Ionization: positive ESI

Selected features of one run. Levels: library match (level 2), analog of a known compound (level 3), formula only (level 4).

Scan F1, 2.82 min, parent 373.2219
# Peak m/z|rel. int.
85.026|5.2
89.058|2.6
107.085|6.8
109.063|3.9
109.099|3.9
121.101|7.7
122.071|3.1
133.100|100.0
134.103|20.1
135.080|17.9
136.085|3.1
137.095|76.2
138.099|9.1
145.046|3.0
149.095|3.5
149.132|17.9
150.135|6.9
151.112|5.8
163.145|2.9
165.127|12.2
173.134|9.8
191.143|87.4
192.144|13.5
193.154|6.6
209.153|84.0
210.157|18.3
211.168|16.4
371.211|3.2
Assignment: Ion C19H33O7+, likely [M+H]+ of C19H32O7; structure open.
Assigned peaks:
- 107.085 = C8H11+
- 121.101 = C9H13+
- 133.100 = C10H13+
- 135.080 = C9H11O+
- 137.095 = C9H13O+
- 149.132 = C11H17+
- 151.112 = C10H15O+
- 165.127 = C11H17O+
- 191.143 = C13H19O+ loss of C6H14O6
- 209.153 = C13H21O2+ loss of C6H12O5
- 211.168 = C13H23O2+ loss of C6H10O5

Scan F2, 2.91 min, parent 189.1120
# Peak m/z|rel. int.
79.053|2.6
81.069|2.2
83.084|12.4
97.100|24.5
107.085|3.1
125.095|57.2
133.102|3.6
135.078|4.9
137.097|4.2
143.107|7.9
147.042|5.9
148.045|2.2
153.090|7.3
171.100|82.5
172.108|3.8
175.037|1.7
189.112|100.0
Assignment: C9H16O4, seen as [M+H]+. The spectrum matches Azelaic acid, O=C(O)CCCCCCCC(=O)O (MSI level 2). Lipid shorthand: FA 9:1;O2. Belongs to Lipids and lipid-like molecules > Fatty Acyls.
Assigned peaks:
- 107.085 = C8H11+ loss of CH6O4
- 125.095 = C8H13O+ loss of CH2O2 + H2O
- 143.107 = C8H15O2+ loss of CH2O2
- 153.090 = C9H13O2+ loss of 2 H2O
- 171.100 = C9H15O3+ loss of H2O
- 189.112 = precursor

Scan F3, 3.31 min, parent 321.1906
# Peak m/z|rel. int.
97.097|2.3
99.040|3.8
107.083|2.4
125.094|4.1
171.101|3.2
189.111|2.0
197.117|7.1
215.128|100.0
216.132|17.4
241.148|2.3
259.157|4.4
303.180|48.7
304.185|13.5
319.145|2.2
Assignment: Ion C15H29O7+, likely [M+H]+ of C15H28O7; structure open.
Chance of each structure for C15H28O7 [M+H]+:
- O=C(O)CCCCCCCC(=O)OCCOCCOCCO (in silico), p=0.20
- O=C(CCCCCCCC(=O)OCCOCCO)OCCO (in silico), p=0.03
- none of these, p=0.77
Assigned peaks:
- 215.128 = C11H19O4+ loss of C4H10O3
- 303.180 = C15H27O6+ loss of H2O

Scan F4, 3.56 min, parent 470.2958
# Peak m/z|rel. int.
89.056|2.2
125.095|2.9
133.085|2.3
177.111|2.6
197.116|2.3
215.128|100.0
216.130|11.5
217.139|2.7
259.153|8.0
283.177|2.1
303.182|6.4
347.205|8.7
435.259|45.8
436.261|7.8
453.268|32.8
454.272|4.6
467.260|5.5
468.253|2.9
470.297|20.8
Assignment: Ion C21H44NO10+, likely [M+NH4]+ of C21H40O10; structure open.
Chance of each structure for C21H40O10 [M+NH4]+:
- O=C(O)CCCCCCCC(=O)OCCOCCOCCOCCOCCOCCO (in silico), p=0.17
- none of these, p=0.83
Assigned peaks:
- 215.128 = C11H19O4+
- 435.259 = C21H39O9+ loss of H2O + NH3
- 453.268 = C21H41O10+ loss of NH3
- 470.297 = precursor

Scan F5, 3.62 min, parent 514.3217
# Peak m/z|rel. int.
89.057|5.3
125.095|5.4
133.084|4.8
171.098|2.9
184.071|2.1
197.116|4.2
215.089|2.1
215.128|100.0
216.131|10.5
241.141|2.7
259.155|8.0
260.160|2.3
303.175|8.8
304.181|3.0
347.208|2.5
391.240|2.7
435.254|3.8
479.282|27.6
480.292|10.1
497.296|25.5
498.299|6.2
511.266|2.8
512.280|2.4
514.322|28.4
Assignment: Ion C23H48NO11+, likely [M+NH4]+ of C23H44O11; structure open.
Chance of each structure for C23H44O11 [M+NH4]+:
- O=C(O)CCCCCCCC(=O)OCCOCCOCCOCCOCCOCCOCCO (in silico), p=0.20
- none of these, p=0.80
Assigned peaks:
- 125.095 = C8H13O+
- 197.116 = C11H17O3+
- 215.128 = C11H19O4+
- 479.282 = C23H43O10+ loss of H2O + NH3
- 514.322 = precursor

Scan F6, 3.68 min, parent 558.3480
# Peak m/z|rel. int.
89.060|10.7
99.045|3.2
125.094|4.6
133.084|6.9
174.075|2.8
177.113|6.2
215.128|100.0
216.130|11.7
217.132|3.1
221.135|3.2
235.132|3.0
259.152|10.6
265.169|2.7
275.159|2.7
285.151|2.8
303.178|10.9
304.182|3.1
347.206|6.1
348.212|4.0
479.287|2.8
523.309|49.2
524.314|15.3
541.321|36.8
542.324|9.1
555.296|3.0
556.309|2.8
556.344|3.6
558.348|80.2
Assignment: Ion C25H52NO12+, likely [M+NH4]+ of C25H48O12; structure open.
Chance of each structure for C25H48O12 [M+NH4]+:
- O=C(O)CCCCCCCC(=O)OCCOCCOCCOCCOCCOCCOCCOCCO (in silico), p=0.15
- O=C(CCCCCCCC(=O)OCCOCCOCCOCCO)OCCOCCOCCOCCO (in silico), p=0.06
- none of these, p=0.79
Assigned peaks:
- 89.060 = C4H9O2+
- 215.128 = C11H19O4+
- 523.309 = C25H47O11+ loss of H2O + NH3
- 541.321 = C25H49O12+ loss of NH3

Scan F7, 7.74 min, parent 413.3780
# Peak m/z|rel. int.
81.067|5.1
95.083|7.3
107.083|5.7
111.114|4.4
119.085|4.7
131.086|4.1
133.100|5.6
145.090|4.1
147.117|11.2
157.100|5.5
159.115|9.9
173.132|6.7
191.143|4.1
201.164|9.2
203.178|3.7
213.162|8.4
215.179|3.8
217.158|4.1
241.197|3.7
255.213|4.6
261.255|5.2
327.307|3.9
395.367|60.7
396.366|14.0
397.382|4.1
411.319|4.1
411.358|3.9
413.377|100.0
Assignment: Ion formula C29H49O+; adduct and structure open. Class: Steroids and steroid derivatives.
Chance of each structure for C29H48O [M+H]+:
- C=CCC(C)CCCC(C)C1CCC2C3=C(CCC21C)C1(C)CCC(O)CC1CC3, p=0.21
- Conicasterol, C=C1C(O)CCC2(C)C1CCC1=C3CCC(C(C)CCC(C)C(C)C)C3(C)CCC12, p=0.05
- CCCC(C)CC=CC(C)C1CCC2C3=C(CCC21C)C1(C)CCC(O)CC1CC3, p=0.04
- none of these, p=0.70
Assigned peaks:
- 119.085 = C9H11+
- 131.086 = C10H11+
- 133.100 = C10H13+
- 147.117 = C11H15+
- 157.100 = C12H13+
- 173.132 = C13H17+
- 191.143 = C13H19O+
- 215.179 = C16H23+ loss of C13H26O
- 217.158 = C15H21O+ loss of C14H28
- 395.367 = C29H47+ loss of H2O
- 413.377 = precursor

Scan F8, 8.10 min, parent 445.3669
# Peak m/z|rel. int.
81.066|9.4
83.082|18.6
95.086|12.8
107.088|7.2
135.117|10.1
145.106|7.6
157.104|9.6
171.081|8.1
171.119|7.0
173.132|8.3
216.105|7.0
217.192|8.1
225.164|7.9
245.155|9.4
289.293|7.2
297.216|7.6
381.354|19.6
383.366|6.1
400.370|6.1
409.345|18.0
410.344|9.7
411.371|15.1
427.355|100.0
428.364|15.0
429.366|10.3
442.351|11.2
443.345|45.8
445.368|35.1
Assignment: Ion formula C29H49O3+; adduct and structure open.
Assigned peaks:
- 95.086 = C7H11+
- 135.117 = C10H15+
- 171.081 = C12H11O+
- 173.132 = C13H17+
- 225.164 = C17H21+
- 383.366 = C28H47+ loss of CH2O3
- 409.345 = C29H45O+ loss of 2 H2O
- 427.355 = C29H47O2+ loss of H2O
- 428.364 = C29H48O2+•
- 445.368 = precursor
